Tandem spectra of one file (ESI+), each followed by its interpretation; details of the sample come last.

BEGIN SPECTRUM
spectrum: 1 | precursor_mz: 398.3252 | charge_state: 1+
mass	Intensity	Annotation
60.081	34	C3H10N+
67.059	17
85.028	100	C4H5O2+
97.104	17
159.078	17
163.141	17
181.067	17
182.019	34
196.037	17
198.057	69
199.101	17
255.157	17	C14H23O4+
313.092	17
339.254	34	C20H35O4+ (loss of C3H9N)
357.075	17
357.099	34
398.322	69	C23H44NO4+ precursor
END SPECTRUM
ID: CAR 16:1, C23H43NO4, [M+H]+; acylcarnitine by its class-specific fragments. Retention 159 s.

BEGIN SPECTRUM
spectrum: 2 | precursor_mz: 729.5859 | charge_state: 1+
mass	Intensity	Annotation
86.092	3
184.072	100	C5H15NO4P+
339.236	3
670.413	3
670.496	3
703.540	6
703.596	16
711.543	3
711.565	3
711.588	6
END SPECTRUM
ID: Level 3: SM 36:2;O2 | C41H81N2O6P | [M+H]+. Only the total of carbons and double bonds is known. Retention 171 s.

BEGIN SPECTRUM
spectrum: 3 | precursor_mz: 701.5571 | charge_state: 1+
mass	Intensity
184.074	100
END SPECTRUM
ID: sphingomyelin; SM 34:2;O2; C39H77N2O6P; [M+H]+. Retention 168 s.

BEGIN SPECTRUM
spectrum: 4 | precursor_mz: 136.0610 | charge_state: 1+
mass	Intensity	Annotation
55.029	9	C2H3N2+ (loss of C3H3N3)
65.039	9
67.032	26
91.054	9
92.023	26	C4H2N3+ (loss of CH4N2)
94.036	9
119.035	100	C5H3N4+ (loss of NH3)
136.058	18
END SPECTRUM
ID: [M+H]+, C5H5N5, Nc1ncnc2[nH]cnc12, Adenine [level 2]. Class: Organoheterocyclic compounds / Imidazopyrimidines. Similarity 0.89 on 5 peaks. Retention 151 s.

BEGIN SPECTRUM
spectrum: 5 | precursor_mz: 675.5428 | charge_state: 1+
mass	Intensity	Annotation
184.072	100	C5H15NO4P+
675.534	13
END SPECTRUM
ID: Lipid: SM 32:1;O2 (C37H75N2O6P, [M+H]+). Retention 169 s.

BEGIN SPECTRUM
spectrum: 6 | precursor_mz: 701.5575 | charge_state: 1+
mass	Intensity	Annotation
184.072	100	C5H15NO4P+
701.547	19
END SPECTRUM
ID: [M+H]+ of SM 34:2;O2, C39H77N2O6P. Confidence 0.99. Retention 172 s.

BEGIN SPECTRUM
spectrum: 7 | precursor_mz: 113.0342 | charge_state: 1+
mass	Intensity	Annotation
40.019	26	C2H2N+ (loss of C2H3NO2)
40.025	20
42.036	26
43.017	13	C2H3O+ (loss of C2H2N2O)
43.030	7
44.013	13	CH2NO+ (loss of C3H3NO)
53.004	13	C3HO+ (loss of CH4N2O)
67.033	7
68.011	13
68.013	20	C3H2NO+ (loss of CH3NO)
69.009	7	C2HN2O+ (loss of C2H4O)
70.029	94	C3H4NO+ (loss of HNCO)
95.029	26
96.009	100
113.037	13
END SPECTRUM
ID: Neutral formula C4H4N2O2 ([M+H]+); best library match Uracil, SMILES c1c[nH]c(=O)[nH]c1=O. (Organoheterocyclic compounds > Diazines). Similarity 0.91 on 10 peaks. Retention 159 s.

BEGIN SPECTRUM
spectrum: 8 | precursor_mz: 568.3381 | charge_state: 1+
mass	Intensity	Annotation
86.091	3
104.106	64	C5H14NO+
184.072	100	C5H15NO4P+
550.324	14	C30H49NO6P+ (loss of H2O)
568.339	52	C30H51NO7P+ precursor
END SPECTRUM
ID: [M+H]+ of LPC 22:6, C30H50NO7P (rule-based lipid annotation). Retention 175 s.

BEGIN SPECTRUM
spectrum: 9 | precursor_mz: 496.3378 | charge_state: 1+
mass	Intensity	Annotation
104.103	30
184.074	100
258.112	3
313.273	3	C19H37O3+
478.340	15
478.359	3
496.341	18	C24H51NO7P+ precursor
END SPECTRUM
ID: LPC 16:0, C24H51NO7P, [M]+ (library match). Compound class: lysophosphatidylcholine. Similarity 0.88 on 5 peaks. Retention 172 s.

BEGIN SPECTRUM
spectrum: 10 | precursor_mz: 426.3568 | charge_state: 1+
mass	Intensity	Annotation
60.082	11	C3H10N+
85.028	100	C4H5O2+
111.121	4
144.101	4
247.246	4
255.157	4
283.194	5
367.282	6	C22H39O4+ (loss of C3H9N)
END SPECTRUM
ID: acylcarnitine; CAR 18:1; C25H47NO4; [M+H]+. Retention 163 s.

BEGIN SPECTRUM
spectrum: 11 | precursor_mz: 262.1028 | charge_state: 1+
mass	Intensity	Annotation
55.022	4
57.032	4	C3H5O+
60.045	40	C2H6NO+
61.029	4	C2H5O2+
69.036	6
70.041	4
71.025	4	C2H3N2O+
73.032	4
85.026	4
86.024	6	C3H4NO2+
87.046	6
97.031	4
98.036	24
115.048	6
130.062	100
END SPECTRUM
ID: C9H16N3O6+; most likely C9H15N3O6 as [M+H]+. No structure assigned. Confidence 0.93. Retention 171 s.

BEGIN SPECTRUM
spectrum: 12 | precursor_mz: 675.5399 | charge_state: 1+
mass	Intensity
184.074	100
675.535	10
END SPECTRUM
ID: Level 3: SM 32:1;O2 | C37H75N2O6P | [M+H]+. Retention 174 s.

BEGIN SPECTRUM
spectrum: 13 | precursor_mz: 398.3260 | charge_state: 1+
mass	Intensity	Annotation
60.080	13	C3H10N+
85.027	100	C4H5O2+
95.086	3
97.032	4
136.061	71	C4H10NO4+
144.105	3
219.210	3
237.217	3
339.254	5	C20H35O4+ (loss of C3H9N)
398.324	43	C23H44NO4+ precursor
END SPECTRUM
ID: [M+H]+ of CAR 16:1, C23H43NO4 (rule-based lipid annotation). Retention 168 s.

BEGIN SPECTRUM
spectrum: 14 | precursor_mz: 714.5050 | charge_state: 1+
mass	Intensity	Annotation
164.015	14
184.069	41
531.419	14
531.438	14
573.477	41
573.490	55
655.313	14
655.388	27
655.392	27
655.413	41
655.449	27
655.500	14	C36H73NaO6P+ (loss of CHNO2)
655.528	14
692.500	14
692.533	27
692.555	14
714.508	100	C37H74NNaO8P+ precursor
END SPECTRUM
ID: The ion is C37H74NNaO8P+. Class: Glycerophospholipids. Another ion of the same compound would help confirm this. Confidence 0.97. Retention 150 s.

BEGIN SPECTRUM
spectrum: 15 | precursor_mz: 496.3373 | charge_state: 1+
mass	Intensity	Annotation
86.092	4
104.107	23	C5H14NO+
184.072	100	C5H15NO4P+
478.323	6
END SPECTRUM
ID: Level 3: LPC 16:0 | C24H50NO7P | [M+H]+. Retention 174 s.

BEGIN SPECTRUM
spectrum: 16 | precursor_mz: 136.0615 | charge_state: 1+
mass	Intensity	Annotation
65.014	7	C3HN2+ (loss of C2H5N3)
67.032	11
92.026	28	C4H2N3+ (loss of CH4N2)
94.041	12	C4H4N3+ (loss of CH2N2)
109.058	5
119.035	100	C5H3N4+ (loss of NH3)
136.062	36	C5H6N5+ precursor
END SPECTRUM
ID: Level 2: Adenine | C5H5N5 | [M+H]+ | Nc1ncnc2[nH]cnc12 Regioisomers cannot be ruled out by MS2. Class: Organoheterocyclic compounds / Imidazopyrimidines. Retention 157 s.

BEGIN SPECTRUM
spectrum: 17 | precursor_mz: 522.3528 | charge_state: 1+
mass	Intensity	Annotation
86.095	4
104.108	25
184.074	100
504.347	10	C26H51NO6P+ (loss of H2O)
END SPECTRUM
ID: The ion is C26H53NO7P+. Class: Glycerophospholipids. Confidence 1.00. Retention 171 s.

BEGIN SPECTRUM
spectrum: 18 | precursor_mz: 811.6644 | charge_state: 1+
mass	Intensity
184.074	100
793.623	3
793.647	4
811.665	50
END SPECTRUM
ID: SM 42:3;O2, C47H91N2O6P, [M+H]+; sphingomyelin by its class-specific fragments. Retention 171 s.

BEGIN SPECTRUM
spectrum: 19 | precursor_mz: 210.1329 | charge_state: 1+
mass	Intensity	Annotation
42.032	8	C2H4N+
44.048	10	C2H6N+
45.035	5
57.032	8	C3H5O+
59.049	5	C3H7O+
70.066	100	C4H8N+
88.076	95	C4H10NO+
106.085	61	C4H12NO2+
118.079	10
192.120	8
END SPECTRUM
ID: The ion is C8H20NO5+. Class: Organonitrogen compounds. Confidence 1.00. Retention 157 s.

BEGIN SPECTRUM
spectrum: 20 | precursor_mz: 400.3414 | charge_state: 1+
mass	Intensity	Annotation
60.080	17	C3H10N+
85.028	100	C4H5O2+
144.113	3
239.232	3
341.261	9
400.344	45	C23H46NO4+ precursor
END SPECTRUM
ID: The ion is C23H46NO4+. Class: Fatty Acyls. Confidence 1.00. Retention 162 s.

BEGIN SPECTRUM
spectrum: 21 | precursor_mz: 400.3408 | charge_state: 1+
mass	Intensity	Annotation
60.081	11	C3H10N+
85.029	100	C4H5O2+
239.236	4
341.263	6
400.347	40
END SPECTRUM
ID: The ion is C23H46NO4+. Class: Fatty Acyls. Confidence 1.00. Retention 166 s.

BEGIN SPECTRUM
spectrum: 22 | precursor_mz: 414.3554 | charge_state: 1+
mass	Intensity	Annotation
60.082	33	C3H10N+
85.020	33
85.028	100	C4H5O2+
89.059	33
211.204	33	C14H27O+
355.285	33	C21H39O4+ (loss of C3H9N)
414.354	100	C24H48NO4+ precursor
END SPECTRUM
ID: The ion is C24H48NO4+. Class: Fatty Acyls. Confidence 0.99. Retention 160 s.

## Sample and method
Source: Homo sapiens
Mass spectrometer: ABI Sciex 6600 TripleTOF
Sample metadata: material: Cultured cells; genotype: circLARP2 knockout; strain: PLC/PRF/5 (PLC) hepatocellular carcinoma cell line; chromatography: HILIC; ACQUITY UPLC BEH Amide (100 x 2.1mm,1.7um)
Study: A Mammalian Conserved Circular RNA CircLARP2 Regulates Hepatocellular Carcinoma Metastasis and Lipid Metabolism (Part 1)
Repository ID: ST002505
